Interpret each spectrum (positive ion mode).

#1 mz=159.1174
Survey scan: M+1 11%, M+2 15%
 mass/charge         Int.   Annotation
     105.070          268      C8H9+
     115.015           74
     115.054          922      C9H7+
     116.049          165
     117.070          769      C9H9+
     118.070          128
     119.085          160     C9H11+
     128.063          280
     129.070          999     C10H9+
     130.076          134
     130.081          188
     131.052           86
     134.095           82
     142.073           74
     143.073          132
     143.086          122    C11H11+
     144.086          132
     144.092           99
     144.928           66
     146.063          127
The ion is C12H15+. Estimated probability 1.00. Observed at 3.3 min. CE 15.

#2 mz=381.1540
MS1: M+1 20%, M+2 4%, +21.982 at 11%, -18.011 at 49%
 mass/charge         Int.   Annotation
     115.055          154      C9H7+
     117.070          881      C9H9+
     118.074           65
     119.087          539     C9H11+
     120.092           57
     123.009           63
     129.066           55
     144.093           69
     149.029           54
     150.095           54
     152.063           63
     159.117          655    C12H15+
     160.118          204
     163.075           54  C10H11O2+
     173.061          110   C11H9O2+
     177.128          999   C12H17O+
     178.131          160
     199.114           81
     201.030           83
     212.042           65
     226.001           54
     226.008           72
The ion is C19H25O8+. This ion alone may not settle the call. Estimated probability 0.93. Observed at 3.9 min. CE 15.

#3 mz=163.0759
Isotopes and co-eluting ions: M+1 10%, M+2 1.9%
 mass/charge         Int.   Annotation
     103.053           41      C8H7+
     104.061          131
     107.050          462     C7H7O+
     108.052           68
     108.057           49
     115.053          166
     115.057          170
     116.062           70
     117.071          999      C9H9+
     118.075          145
     119.087           47     C9H11+
The ion is C10H11O2+. May be an in-source fragment. Estimated probability 1.00. Observed at 3.8 min. CE 15.

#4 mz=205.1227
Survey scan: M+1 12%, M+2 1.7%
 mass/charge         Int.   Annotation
     103.054           76      C8H7+
     105.070           57      C8H9+
     107.050          733     C7H7O+
     108.054           80
     115.055          402      C9H7+
     116.062           93
     117.071          999      C9H9+
     118.074          141
     119.086          165     C9H11+
     128.063           50
     129.071           82     C10H9+
     131.086          127    C10H11+
     159.118          248    C12H15+
     163.075          147  C10H11O2+
The ion is C13H17O2+. Likely class: Phenylpropanoic acids. Estimated probability 1.00. Observed at 3.8 min. CE 15.

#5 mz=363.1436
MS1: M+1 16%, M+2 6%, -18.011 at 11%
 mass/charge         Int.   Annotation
     115.056          143
     117.070          677      C9H9+
     118.074           46
     119.086           75     C9H11+
     120.089           56
     129.071           89     C10H9+
     131.086          119    C10H11+
     132.090           41
     159.118          999    C12H15+
     160.122          127
     177.129          224   C12H17O+
     229.053           40
     275.093           41  C15H15O5+
The ion is C19H23O7+. Estimated probability 0.98. Observed at 3.9 min. CE 15.

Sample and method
Acquired on: Waters SYNAPT G2-S
